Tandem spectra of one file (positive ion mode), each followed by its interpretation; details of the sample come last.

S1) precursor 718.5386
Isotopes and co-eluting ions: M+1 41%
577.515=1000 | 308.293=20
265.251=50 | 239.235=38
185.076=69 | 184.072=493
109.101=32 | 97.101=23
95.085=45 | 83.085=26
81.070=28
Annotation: The ion is C39H77NO8P+. Confidence 1.00. Retention 702 s. CE 27.
Peaks:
  m/z 95.085 C7H11+
  m/z 184.072 C5H15NO4P+
  m/z 265.251 C18H33O+
  m/z 577.515 C37H69O4+

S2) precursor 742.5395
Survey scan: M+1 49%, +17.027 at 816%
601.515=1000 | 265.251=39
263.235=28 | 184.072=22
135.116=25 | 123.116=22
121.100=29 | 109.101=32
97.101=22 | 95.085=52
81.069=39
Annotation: Fragments are those of a phosphatidylethanolamine. Mass fits PE 36:3, C41H76NO8P, as [M+H]+. Only the total of carbons and double bonds is known. Retention 697 s. CE 27.
Peaks:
  m/z 95.085 C7H11+
  m/z 601.515 C39H69O4+

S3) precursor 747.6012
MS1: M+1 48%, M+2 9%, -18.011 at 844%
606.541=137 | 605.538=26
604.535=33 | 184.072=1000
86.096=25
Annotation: The ion is C41H84N2O7P+. This ion alone may not settle the call. Confidence 0.91. Retention 695 s. CE 27.
Peaks:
  m/z 184.072 C5H15NO4P+
  m/z 606.541 C38H72NO4+

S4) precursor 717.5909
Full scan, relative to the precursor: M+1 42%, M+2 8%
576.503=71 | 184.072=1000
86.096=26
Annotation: Ion C40H82N2O6P+, likely [M+H]+ of C40H81N2O6P; structure open. Class: Sphingolipids. Confidence 1.00. Retention 699 s. CE 27.
Peaks:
  m/z 184.072 C5H15NO4P+

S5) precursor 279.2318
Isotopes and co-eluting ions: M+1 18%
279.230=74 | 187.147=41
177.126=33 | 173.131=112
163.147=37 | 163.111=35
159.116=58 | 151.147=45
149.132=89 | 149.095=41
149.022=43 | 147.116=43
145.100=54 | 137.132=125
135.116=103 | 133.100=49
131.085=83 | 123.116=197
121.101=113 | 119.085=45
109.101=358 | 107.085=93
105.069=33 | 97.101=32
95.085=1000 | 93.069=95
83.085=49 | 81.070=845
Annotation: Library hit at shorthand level: FA 18:3 | C18H30O2 | [M+H]+. Retention 702 s. CE 27.
Peaks:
  m/z 81.070 C6H9+
  m/z 83.085 C6H11+
  m/z 93.069 C7H9+
  m/z 95.085 C7H11+
  m/z 97.101 C7H13+
  m/z 105.069 C8H9+
  m/z 107.085 C8H11+
  m/z 109.101 C8H13+
  m/z 119.085 C9H11+
  m/z 121.101 C9H13+
  m/z 123.116 C9H15+
  m/z 131.085 C10H11+
  m/z 133.100 C10H13+
  m/z 135.116 C10H15+
  m/z 137.132 C10H17+
  m/z 145.100 C11H13+
  m/z 147.116 C11H15+
  m/z 149.095 C10H13O+
  m/z 149.132 C11H17+
  m/z 151.147 C11H19+
  m/z 163.111 C11H15O+
  m/z 163.147 C12H19+
  m/z 177.126 C12H17O+
  m/z 279.230 precursor

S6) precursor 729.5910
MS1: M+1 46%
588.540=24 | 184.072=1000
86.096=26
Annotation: [M+H]+ of SM 36:2;O2, C41H81N2O6P. Confidence 0.97. Retention 705 s. CE 27.
Peaks:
  m/z 184.072 C5H15NO4P+

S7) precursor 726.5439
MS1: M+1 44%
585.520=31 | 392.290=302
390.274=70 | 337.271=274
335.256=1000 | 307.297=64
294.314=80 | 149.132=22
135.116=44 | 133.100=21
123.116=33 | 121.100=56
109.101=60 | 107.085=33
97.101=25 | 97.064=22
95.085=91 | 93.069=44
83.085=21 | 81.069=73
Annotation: The ion is C41H77NO7P+. Class: Glycerophospholipids. Confidence 0.98. Retention 704 s. CE 27.
Peaks:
  m/z 81.069 C6H9+
  m/z 93.069 C7H9+
  m/z 95.085 C7H11+
  m/z 109.101 C8H13+
  m/z 121.100 C9H13+
  m/z 135.116 C10H15+
  m/z 294.314 C20H40N+
  m/z 307.297 C21H39O+
  m/z 335.256 C21H35O3+
  m/z 337.271 C21H37O3+

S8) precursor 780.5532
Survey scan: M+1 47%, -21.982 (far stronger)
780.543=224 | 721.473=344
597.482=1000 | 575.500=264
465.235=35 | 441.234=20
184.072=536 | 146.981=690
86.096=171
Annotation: Ion C42H80NNaO8P+, likely [M+Na]+ of C42H80NO8P; structure open. Class: Glycerophospholipids. Confidence 0.99. Retention 698 s. CE 27.
Peaks:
  m/z 86.096 C5H12N+
  m/z 146.981 C2H5NaO4P+
  m/z 721.473 C39H71NaO8P+
  m/z 780.543 precursor

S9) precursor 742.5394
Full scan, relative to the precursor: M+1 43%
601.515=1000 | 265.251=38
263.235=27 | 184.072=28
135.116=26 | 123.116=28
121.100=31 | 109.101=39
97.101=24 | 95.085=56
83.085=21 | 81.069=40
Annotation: [M+H]+ of PE 36:3, C41H76NO8P (rule-based lipid annotation). Sum composition; the individual chains are not resolved. Retention 704 s. CE 27.
Peaks:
  m/z 81.069 C6H9+
  m/z 95.085 C7H11+
  m/z 601.515 C39H69O4+

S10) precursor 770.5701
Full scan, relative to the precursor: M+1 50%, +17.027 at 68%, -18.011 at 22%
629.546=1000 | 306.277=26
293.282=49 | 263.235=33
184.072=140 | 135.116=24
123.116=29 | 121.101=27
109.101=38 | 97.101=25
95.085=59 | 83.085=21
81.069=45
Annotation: The ion is C43H81NO8P+. Class: Glycerophospholipids. Confidence 1.00. Retention 702 s. CE 27.
Peaks:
  m/z 81.069 C6H9+
  m/z 95.085 C7H11+
  m/z 184.072 C5H15NO4P+
  m/z 293.282 C20H37O+
  m/z 629.546 C41H73O4+

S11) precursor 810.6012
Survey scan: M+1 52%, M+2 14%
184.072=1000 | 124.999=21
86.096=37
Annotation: phosphatidylcholine; PC 38:4; C46H84NO8P; [M+H]+. Retention 705 s. CE 27.
Peaks:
  m/z 184.072 C5H15NO4P+

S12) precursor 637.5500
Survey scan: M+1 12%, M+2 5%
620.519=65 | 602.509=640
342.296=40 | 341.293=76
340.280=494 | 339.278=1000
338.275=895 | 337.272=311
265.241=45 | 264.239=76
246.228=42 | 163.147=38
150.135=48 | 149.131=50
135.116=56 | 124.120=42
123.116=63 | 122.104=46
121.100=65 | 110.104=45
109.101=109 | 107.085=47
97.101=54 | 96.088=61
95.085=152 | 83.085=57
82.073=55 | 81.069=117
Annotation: The ion is C38H73N2O5+. This ion alone may not settle the call. Confidence 0.91. Retention 703 s. CE 27.
Peaks:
  m/z 81.069 C6H9+
  m/z 83.085 C6H11+
  m/z 95.085 C7H11+
  m/z 97.101 C7H13+
  m/z 107.085 C8H11+
  m/z 109.101 C8H13+
  m/z 121.100 C9H13+
  m/z 123.116 C9H15+
  m/z 135.116 C10H15+
  m/z 149.131 C11H17+
  m/z 337.272 C21H37O3+
  m/z 339.278 C23H35N2+
  m/z 341.293 C23H37N2+
  m/z 342.296 C20H40NO3+
  m/z 602.509 C38H68NO4+
  m/z 620.519 C38H70NO5+

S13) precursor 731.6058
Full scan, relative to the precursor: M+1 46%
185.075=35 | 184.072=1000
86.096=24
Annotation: SM 36:1;O2, C41H83N2O6P, [M+H]+; sphingomyelin by its class-specific fragments. Retention 706 s. CE 27.
Peaks:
  m/z 184.072 C5H15NO4P+

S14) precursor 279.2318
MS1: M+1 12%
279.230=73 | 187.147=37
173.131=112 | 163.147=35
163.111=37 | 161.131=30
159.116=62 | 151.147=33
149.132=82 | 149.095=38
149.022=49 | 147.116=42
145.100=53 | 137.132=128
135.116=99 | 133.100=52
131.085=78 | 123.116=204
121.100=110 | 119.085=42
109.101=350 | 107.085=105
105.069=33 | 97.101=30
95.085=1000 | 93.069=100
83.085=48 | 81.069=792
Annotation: C18H30O2, seen as [M+H]+: FA 18:3. Double-bond position and branching are not determined. Class: fatty acid. Retention 696 s. CE 27.
Peaks:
  m/z 81.069 C6H9+
  m/z 83.085 C6H11+
  m/z 93.069 C7H9+
  m/z 95.085 C7H11+
  m/z 97.101 C7H13+
  m/z 105.069 C8H9+
  m/z 107.085 C8H11+
  m/z 109.101 C8H13+
  m/z 119.085 C9H11+
  m/z 121.100 C9H13+
  m/z 123.116 C9H15+
  m/z 131.085 C10H11+
  m/z 133.100 C10H13+
  m/z 135.116 C10H15+
  m/z 137.132 C10H17+
  m/z 145.100 C11H13+
  m/z 147.116 C11H15+
  m/z 149.095 C10H13O+
  m/z 149.132 C11H17+
  m/z 151.147 C11H19+
  m/z 161.131 C12H17+
  m/z 163.111 C11H15O+
  m/z 163.147 C12H19+
  m/z 279.230 precursor

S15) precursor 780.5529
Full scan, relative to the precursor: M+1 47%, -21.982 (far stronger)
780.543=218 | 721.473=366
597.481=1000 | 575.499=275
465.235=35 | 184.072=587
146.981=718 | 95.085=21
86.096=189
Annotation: Ion C42H80NNaO8P+, likely [M+Na]+ of C42H80NO8P; structure open. Class: Glycerophospholipids. Confidence 0.99. Retention 704 s. CE 27.
Peaks:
  m/z 86.096 C5H12N+
  m/z 146.981 C2H5NaO4P+
  m/z 721.473 C39H71NaO8P+
  m/z 780.543 precursor

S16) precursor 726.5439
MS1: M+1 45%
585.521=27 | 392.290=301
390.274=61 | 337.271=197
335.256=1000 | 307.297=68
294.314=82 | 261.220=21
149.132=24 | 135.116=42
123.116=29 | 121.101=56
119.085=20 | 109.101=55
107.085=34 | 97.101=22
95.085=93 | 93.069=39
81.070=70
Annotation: The ion is C41H77NO7P+. Class: Glycerophospholipids. Confidence 0.98. Retention 697 s. CE 27.
Peaks:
  m/z 81.070 C6H9+
  m/z 95.085 C7H11+
  m/z 109.101 C8H13+
  m/z 121.101 C9H13+
  m/z 135.116 C10H15+
  m/z 294.314 C20H40N+
  m/z 307.297 C21H39O+
  m/z 335.256 C21H35O3+
  m/z 337.271 C21H37O3+

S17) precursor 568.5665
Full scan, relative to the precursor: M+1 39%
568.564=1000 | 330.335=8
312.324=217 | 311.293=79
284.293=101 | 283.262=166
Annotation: The ion is C36H74NO3+. Class: Fatty Acyls. Confidence 1.00. Retention 698 s. CE 27.
Peaks:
  m/z 283.262 C18H35O2+
  m/z 284.293 C18H38NO+
  m/z 311.293 C20H39O2+
  m/z 312.324 C20H42NO+
  m/z 568.564 precursor

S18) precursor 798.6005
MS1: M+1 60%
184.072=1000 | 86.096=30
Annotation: Best ion formula, uncertain: C45H85NO8P+. Retention 698 s. CE 27.
Peaks:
  m/z 184.072 C5H15NO4P+

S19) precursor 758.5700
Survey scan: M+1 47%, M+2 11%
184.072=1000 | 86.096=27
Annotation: [M+H]+ of PC 34:2, C42H80NO8P. Confidence 0.99. Retention 697 s. CE 27.
Peaks:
  m/z 184.072 C5H15NO4P+

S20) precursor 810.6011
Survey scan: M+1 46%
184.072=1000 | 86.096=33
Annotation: Ion C46H85NO8P+, likely [M+H]+ of C46H84NO8P; structure open. Class: Glycerophospholipids. Confidence 1.00. Retention 699 s. CE 27.
Peaks:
  m/z 184.072 C5H15NO4P+

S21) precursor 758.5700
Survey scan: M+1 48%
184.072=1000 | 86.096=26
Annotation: [M+H]+ of PC 34:2, C42H80NO8P. Confidence 0.99. Retention 703 s. CE 27.
Peaks:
  m/z 184.072 C5H15NO4P+

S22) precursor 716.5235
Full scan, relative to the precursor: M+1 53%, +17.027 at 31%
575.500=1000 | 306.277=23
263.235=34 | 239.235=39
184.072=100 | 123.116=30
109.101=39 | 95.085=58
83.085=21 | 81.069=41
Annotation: The ion is C39H75NO8P+. Class: Glycerophospholipids. Confidence 1.00. Retention 699 s. CE 27.
Peaks:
  m/z 81.069 C6H9+
  m/z 95.085 C7H11+
  m/z 184.072 C5H15NO4P+
  m/z 575.500 C37H67O4+

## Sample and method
Source: Helicoverpa armigera
Instrument: Thermo Fusion Tribrid Orbitrap
Material: whole larvae
Method: positive mode
Treatment: artificial diet (control)
Time: mid response (12-24 h)
Medium: artificial diet
Run details: sample source: Mid
Data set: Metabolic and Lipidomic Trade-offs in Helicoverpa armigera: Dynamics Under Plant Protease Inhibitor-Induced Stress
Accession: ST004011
